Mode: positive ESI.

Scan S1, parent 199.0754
over 20%: m/z 143.0856 [C11H11+ (C2O2 lost)] 171.0803 [C12H11O+ (CO lost)] 199.0752 [C13H11O2+ (precursor)]
up to 20%: m/z 128.0621 [C10H8+•] 129.0702 [C10H9+ (C3H2O2 lost)] 153.0700 [C12H9+ (CH2O2 lost)] 171.0446 [C11H7O2+ (C2H4 lost)] 181.0642 [C13H9O+ (H2O lost)] 184.0518 [C12H8O2+•]
Annotation: The ion is C13H11O2+. Eluted at 7.2 min.

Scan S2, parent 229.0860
over 20%: m/z 131.0495 [C9H7O+ (C5H6O2 lost)] 159.0441 [C10H7O2+ (C4H6O lost)] 173.0596 [C11H9O2+ (C3H4O lost)] 175.0389 [C10H7O3+ (C4H6 lost)] 187.0391 [C11H7O3+ (C3H6 lost)] 189.0549 [C11H9O3+ (C3H4 lost)] 229.0853 [C14H13O3+ (precursor)]
up to 20%: m/z 52.0160 55.0545 [C4H7+] 115.8497 145.0653 [C10H9O+ (C4H4O2 lost)] 187.0759 [C12H11O2+ (C2H2O lost)] 188.2201 201.0549 [C12H9O3+ (C2H4 lost)]
Annotation: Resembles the [M+H-H2O]+ spectrum of Micromarin F (COc1ccc2ccc(=O)oc2c1CC=C(C)CO, m/z 243.1016); the precursor differs by -CH2. Ion formula C14H13O3+. The link is tentative. Eluted at 6.7 min.

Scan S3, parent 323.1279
over 20%: m/z 135.0439 [C8H7O2+] 227.0703 [C14H11O3+ (C6H8O lost)] 323.1277 [C20H19O4+ (precursor)]
up to 20%: m/z 95.0490 [C6H7O+] 123.0803 [C8H11O+] 133.1009 [C10H13+] 147.0807 [C10H11O+] 147.9346 159.0813 [C11H11O+] 161.0957 [C11H13O+] 163.0378 171.0805 [C12H11O+] 175.0752 [C11H11O2+] 189.0544 [C11H9O3+] 189.0909 [C12H13O2+] 215.0706 [C13H11O3+] 229.0856 [C14H13O3+ (C6H6O lost)] 255.0644 [C15H11O4+ (C5H8 lost)] 281.1168 [C18H17O3+ (C2H2O lost)] 295.1324 [C19H19O3+ (CO lost)] 305.1169 [C20H17O3+ (H2O lost)]
Annotation: The ion is C20H19O4+. Eluted at 7.6 min.

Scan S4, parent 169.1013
over 20%: m/z 154.0777 [C12H10+•] 169.1012 [C13H13+ (precursor)]
up to 20%: m/z 64.9778 91.0543 115.0541 [C9H7+ (C4H6 lost)] 128.0620 129.0698 [C10H9+ (C3H4 lost)] 141.0698 [C11H9+ (C2H4 lost)] 143.0861 152.0622 153.0699 [C12H9+ (CH4 lost)] 159.0799 167.0858
Annotation: The ion is C13H13+. Eluted at 7.4 min.

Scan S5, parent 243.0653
over 20%: m/z 243.0652 [C14H11O4+ (precursor)]
up to 20%: m/z 86.0087 91.8676 106.9503 129.1159 142.0831 169.0647 [C12H9O+ (C2H2O3 lost)] 187.0751 [C12H11O2+ (C2O2 lost)] 197.0595 [C13H9O2+ (CH2O2 lost)] 200.0467 215.0705 [C13H11O3+ (CO lost)] 221.1759 225.0549 [C14H9O3+ (H2O lost)] 228.0417 [C13H8O4+•]
Annotation: The ion is C14H11O4+. Eluted at 7.1 min.

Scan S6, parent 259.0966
over 20%: m/z 244.0730 [C14H12O4+•] 259.0965 [C15H15O4+ (precursor)]
up to 20%: m/z 55.9060 133.0569 143.0856 [C11H11+] 171.0806 [C12H11O+ (C3H4O3 lost)] 185.0588 [C12H9O2+ (C3H6O2 lost)] 199.0752 [C13H11O2+ (C2H4O2 lost)] 201.0543 [C12H9O3+ (C3H6O lost)] 205.0500 226.0624 [C14H10O3+•] 227.0703 [C14H11O3+ (CH4O lost)] 229.0499 [C13H9O4+ (C2H6 lost)] 231.0553 241.0862 [C15H13O3+ (H2O lost)] 243.0654 [C14H11O4+ (CH4 lost)]
Annotation: Ion C15H15O4+, likely [M+H]+ of C15H14O4; structure open. Eluted at 7.1 min.

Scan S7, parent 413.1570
over 20%: m/z 227.0315 [C11H8NaO4+] 413.1570 [C21H26NaO7+ (precursor)]
up to 20%: m/z 159.0439 187.0388 189.0546 [C11H9O3+] 229.0848 257.0807 [C15H13O4+] 279.0622 311.0887 [C16H16NaO5+]
Annotation: Ion C21H26NaO7+, likely [M+Na]+ of C21H26O7; structure open. Eluted at 6.6 min.
Candidates for C21H26O7 [M+Na]+, with the chance of each: C=C(COC(=O)CC(C)C)C(O)C(OC)c1c(OC)ccc2ccc(=O)oc12, p=0.14 | none of these, p=0.86

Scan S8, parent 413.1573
over 20%: m/z 227.0308 [C11H8NaO4+] 413.1569 [C21H26NaO7+ (precursor)]
up to 20%: m/z 54.9487 189.0549 [C11H9O3+] 221.2514 311.0893 [C16H16NaO5+] 405.9413
Annotation: Ion C21H26NaO7+, likely [M+Na]+ of C21H26O7; structure open. Eluted at 7.3 min.
Candidates for C21H26O7 [M+Na]+, with the chance of each: C=C(COC(=O)CC(C)C)C(O)C(OC)c1c(OC)ccc2ccc(=O)oc12, p=0.14 | none of these, p=0.86

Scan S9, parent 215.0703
over 20%: m/z 215.0702 [C13H11O3+ (precursor)]
up to 20%: m/z 81.0335 [C5H5O+] 84.9598 91.8657 103.0544 115.0545 [C9H7+] 128.0620 [C10H8+•] 131.0494 [C9H7O+ (C4H4O2 lost)] 131.0857 [C10H11+ (C3O3 lost)] 135.0435 [C8H7O2+ (C5H4O lost)] 141.0695 [C11H9+ (C2H2O3 lost)] 142.0775 143.0854 [C11H11+ (C2O3 lost)] 144.0565 145.0649 [C10H9O+ (C3H2O2 lost)] 155.0603 158.9279 159.0447 [C10H7O2+ (C3H4O lost)] 159.0804 [C11H11O+ (C2O2 lost)] 169.0646 [C12H9O+ (CH2O2 lost)] 171.0804 [C12H11O+ (CO2 lost)] 176.9382 187.0393 [C11H7O3+ (C2H4 lost)] 187.0751 [C12H11O2+ (CO lost)]
Annotation: The ion is C13H11O3+. Eluted at 7.6 min.

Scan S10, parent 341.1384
over 20%: m/z 177.0544 [C10H9O3+] 215.0703 [C13H11O3+] 227.0701 [C14H11O3+] 245.0806 [C14H13O4+ (C6H8O lost)] 323.1267 [C20H19O4+ (H2O lost)] 341.1385 [C20H21O5+ (precursor)]
up to 20%: m/z 78.9207 95.0860 [C7H11+] 109.0277 [C6H5O2+] 123.0804 [C8H11O+] 135.0441 [C8H7O2+] 147.0803 [C10H11O+] 149.0596 [C9H9O2+] 159.0808 [C11H11O+] 161.0192 161.0963 [C11H13O+] 165.0909 [C10H13O2+] 171.0807 [C12H11O+] 189.0539 [C11H9O3+] 189.0912 [C12H13O2+] 245.0597 [C17H9O2+ (C3H12O3 lost)] 265.0849 [C17H13O3+ (C3H8O2 lost)] 268.8013 283.0952 293.1180 [C19H17O3+ (CH4O2 lost)] 305.1172 [C20H17O3+ (2 H2O lost)]
Annotation: The ion is C20H21O5+. Eluted at 7.6 min.

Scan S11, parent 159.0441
over 20%: m/z 131.0491 [C9H7O+ (CO lost)] 159.0441 [C10H7O2+ (precursor)]
up to 20%: m/z 90.9767 91.0543 95.0493 103.0543 [C8H7+ (C2O2 lost)] 131.0855 144.0571
Annotation: The ion is C10H7O2+. Eluted at 6.6 min.

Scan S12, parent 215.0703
over 20%: m/z 159.0441 [C10H7O2+ (C3H4O lost)] 172.0519 [C11H8O2+•] 187.0753 [C12H11O2+ (CO lost)] 215.0703 [C13H11O3+ (precursor)]
up to 20%: m/z 69.0702 84.9598 91.0542 [C7H7+] 115.0544 [C9H7+] 128.0622 [C10H8+•] 129.0700 [C10H9+ (C3H2O3 lost)] 131.0492 [C9H7O+ (C4H4O2 lost)] 131.0856 [C10H11+ (C3O3 lost)] 141.0699 [C11H9+ (C2H2O3 lost)] 144.0571 [C10H8O+•] 145.0645 157.0654 [C11H9O+ (C2H2O2 lost)] 158.9284 159.0807 [C11H11O+ (C2O2 lost)] 169.0649 [C12H9O+ (CH2O2 lost)] 171.0442 [C11H7O2+ (C2H4O lost)] 173.0596 [C11H9O2+ (C2H2O lost)] 175.0389 [C10H7O3+ (C3H4 lost)] 176.9384 186.0681 187.0389 [C11H7O3+ (C2H4 lost)] 188.1945 200.0465 [C12H8O3+•] 204.9335
Annotation: The ion is C13H11O3+. Eluted at 6.6 min.

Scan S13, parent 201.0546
over 20%: m/z 201.0545 [C12H9O3+ (precursor)]
up to 20%: m/z 57.0591 64.9778 105.0338 [C7H5O+ (C5H4O2 lost)] 117.0696 [C9H9+ (C3O3 lost)] 129.0697 [C10H9+ (C2O3 lost)] 145.0647 [C10H9O+ (C2O2 lost)] 155.0494 [C11H7O+ (CH2O2 lost)] 157.0649 [C11H9O+ (CO2 lost)] 172.9518 173.0598 [C11H9O2+ (CO lost)] 183.0442 [C12H7O2+ (H2O lost)] 190.9633
Annotation: The ion is C12H9O3+. Eluted at 7.1 min.

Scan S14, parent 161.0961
over 20%: m/z 161.0961 [C11H13O+ (precursor)]
up to 20%: m/z 69.0339 [C4H5O+ (C7H8 lost)] 91.0541 [C7H7+ (C4H6O lost)] 93.0700 [C7H9+ (C4H4O lost)] 103.0546 [C8H7+ (C3H6O lost)] 105.0699 [C8H9+ (C3H4O lost)] 117.0696 [C9H9+ (C2H4O lost)] 118.0416 119.0487 119.0855 [C9H11+ (C2H2O lost)] 121.0647 [C8H9O+ (C3H4 lost)] 128.0619 [C10H8+•] 131.0494 131.0854 [C10H11+ (CH2O lost)] 132.0569 133.0650 [C9H9O+ (C2H4 lost)] 133.1011 [C10H13+ (CO lost)] 143.0856 [C11H11+ (H2O lost)] 145.0643 [C10H9O+ (CH4 lost)] 146.0727 [C10H10O+•]
Annotation: The ion is C11H13O+. Eluted at 6.9 min.

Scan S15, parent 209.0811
over 20%: m/z 91.0544 [C7H7+] 93.0334 [C6H5O+] 106.0412 [C7H6O+•] 121.0647 [C8H9O+ (C3H4O3 lost)] 149.0597 [C9H9O2+ (C2H4O2 lost)] 153.0908 [C9H13O2+ (C2O2 lost)] 177.0544 [C10H9O3+ (CH4O lost)]
up to 20%: m/z 55.0184 59.0637 75.0443 [C3H7O2+] 78.0469 79.0544 [C6H7+] 85.0283 [C4H5O2+] 85.9591 87.9656 93.0699 [C7H9+] 95.0490 [C6H7O+] 97.0647 [C6H9O+] 103.0541 [C8H7+] 125.0597 [C7H9O2+ (C4H4O2 lost)] 134.0360 [C8H6O2+•] 137.0595 [C8H9O2+ (C3H4O2 lost)] 138.0671 139.0756 [C8H11O2+ (C3H2O2 lost)] 145.0278 [C9H5O2+ (C2H8O2 lost)] 176.9879 181.0859 [C10H13O3+ (CO lost)] 209.0806 [C11H13O4+ (precursor)]
Annotation: The ion is C11H13O4+. Eluted at 7.3 min.

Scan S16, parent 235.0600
over 20%: m/z 83.0129 [C4H3O2+] 179.0338 [C9H7O4+ (C3H4O lost)] 235.0601 [C12H11O5+ (precursor)]
up to 20%: m/z 67.0546 79.0545 91.0543 95.0491 105.0700 107.0490 115.0540 117.0698 119.0494 123.0440 133.0647 135.0803 147.0439 [C9H7O2+ (C3H4O3 lost)] 151.0390 [C8H7O3+ (C4H4O2 lost)] 161.0597 175.0390 [C10H7O3+ (C2H4O2 lost)] 177.0186 189.0546 195.0286 203.0336 [C11H7O4+ (CH4O lost)] 207.0652 [C11H11O4+ (CO lost)] 233.0443
Annotation: Ion C12H11O5+, likely [M+H]+ of C12H10O5; structure open. Eluted at 6.7 min.

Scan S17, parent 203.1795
over 20%: m/z 119.0855 [C9H11+ (C6H12 lost)] 133.1011 [C10H13+ (C5H10 lost)] 147.1167 [C11H15+ (C4H8 lost)] 203.1794 [C15H23+ (precursor)]
up to 20%: m/z 55.0547 [C4H7+] 57.0702 [C4H9+] 67.0545 [C5H7+] 69.0667 69.0700 [C5H9+] 81.0700 [C6H9+] 83.0857 [C6H11+] 91.0543 [C7H7+] 93.0698 [C7H9+] 95.0855 [C7H11+] 105.0699 [C8H9+ (C7H14 lost)] 107.0854 [C8H11+ (C7H12 lost)] 109.1011 [C8H13+ (C7H10 lost)] 121.1013 [C9H13+ (C6H10 lost)] 123.1166 [C9H15+ (C6H8 lost)] 135.1163 [C10H15+ (C5H8 lost)] 145.1015 [C11H13+ (C4H10 lost)] 159.1165 159.1770 160.1244 161.1324 [C12H17+ (C3H6 lost)] 174.1404 175.0382 175.1478 [C13H19+ (C2H4 lost)]
Annotation: The ion is C15H23+. Eluted at 7.5 min.

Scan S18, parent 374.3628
over 20%: m/z 320.3311 [C22H42N+ (3 H2O lost)] 338.3417 [C22H44NO+ (2 H2O lost)] 356.3523 [C22H46NO2+ (H2O lost)] 374.3629 [C22H48NO3+ (precursor)]
up to 20%: m/z 55.0548 [C4H7+] 57.0339 57.0703 58.0656 67.0546 [C5H7+] 69.0702 [C5H9+] 70.0654 71.0859 81.0700 [C6H9+] 83.0856 [C6H11+] 93.0702 95.0855 [C7H11+] 97.1011 [C7H13+] 107.0853 109.1012 [C8H13+] 111.1168 [C8H15+] 121.1013 123.1167 [C9H15+] 125.1324 135.1168 137.1321 149.1328 294.3150 [C20H40N+ (C2H8O3 lost)] 303.3029
Annotation: The ion is C22H48NO3+. Eluted at 6.7 min.

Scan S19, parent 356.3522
over 20%: m/z 338.3417 [C22H44NO+ (H2O lost)] 356.3522 [C22H46NO2+ (precursor)]
up to 20%: m/z 55.0546 [C4H7+] 57.0704 [C4H9+] 58.0656 67.0544 [C5H7+] 69.0702 [C5H9+] 70.0654 81.0701 [C6H9+] 83.0857 [C6H11+] 95.0854 [C7H11+] 97.1013 [C7H13+] 107.0853 [C8H11+] 109.1013 [C8H13+] 111.1166 [C8H15+] 123.1168 [C9H15+] 135.1164 [C10H15+] 214.1119 234.7401 238.0790 247.7887 294.3163 304.1035 320.3309 [C22H42N+ (2 H2O lost)]
Annotation: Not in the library, but it fragments like FA 22:1 offset by +17.0265 = +H3N. That gives C22H46NO2+. Likely change: ammonia added, most simply the ammonium adduct of the same compound. The link is tentative. Possibly an in-source product of S18. Eluted at 6.7 min.

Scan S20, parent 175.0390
over 20%: m/z 91.0543 [C7H7+ (C3O3 lost)] 147.0440 [C9H7O2+ (CO lost)] 175.0390 [C10H7O3+ (precursor)]
up to 20%: m/z 60.0563 91.8669 95.9168 103.0539 119.0491 [C8H7O+ (C2O2 lost)] 119.0856 133.0651 147.0802 160.0518
Annotation: The ion is C10H7O3+. Eluted at 6.6 min.

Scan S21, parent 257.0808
over 20%: m/z 159.0441 [C10H7O2+ (C5H6O2 lost)] 187.0389 [C11H7O3+ (C4H6O lost)] 189.0545 [C11H9O3+ (C4H4O lost)] 229.0857 [C14H13O3+ (CO lost)] 257.0807 [C15H13O4+ (precursor)]
up to 20%: m/z 55.0547 [C4H7+] 81.0336 [C5H5O+] 131.0492 [C9H7O+] 141.0695 161.0596 [C10H9O2+ (C5H4O2 lost)] 169.0641 [C12H9O+ (C3H4O3 lost)] 170.0719 172.0514 173.0596 [C11H9O2+ (C4H4O2 lost)] 173.0957 175.0389 [C10H7O3+ (C5H6O lost)] 177.0542 [C10H9O3+ (C5H4O lost)] 187.0751 [C12H11O2+ (C3H2O2 lost)] 198.0672 199.0383 [C12H7O3+ (C3H6O lost)] 200.0468 201.0545 [C12H9O3+ (C3H4O lost)] 201.0909 [C13H13O2+ (C2O2 lost)] 203.0337 [C11H7O4+ (C4H6 lost)] 214.0619 215.0702 [C13H11O3+ (C2H2O lost)] 229.0500 [C13H9O4+ (C2H4 lost)] 242.0575
Annotation: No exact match. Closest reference: Micromarin F, COc1ccc2ccc(=O)oc2c1CC=C(C)CO ([M+H-H2O]+ 243.1016), shifted by +13.9793 (+O -H2). That gives C15H13O4+. The formula is firmer than the structure. Eluted at 6.6 min.

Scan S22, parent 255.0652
over 20%: m/z 227.0702 [C14H11O3+ (CO lost)] 255.0653 [C15H11O4+ (precursor)]
up to 20%: m/z 65.0389 91.8680 93.0336 [C6H5O+] 121.0649 135.0438 [C8H7O2+] 135.9534 143.0856 153.0699 [C12H9+] 155.0855 [C12H11+ (C3O4 lost)] 167.8436 171.0797 177.1283 183.0815 199.0754 [C13H11O2+ (C2O2 lost)] 235.0119
Annotation: The ion is C15H11O4+. Eluted at 7.6 min.

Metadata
Mass spectrometer: Q Exactive
Material: NIH natural products library pooled plates 8, 10, 18, 20, 28
Run type: standard
Method: ddMS2 collision energy 30 eV with in-source fragmentation
Data set: IIN - Benchmarking dataset - NIH Natural Products - Dilutions and in-source fragmentation experiments
MassIVE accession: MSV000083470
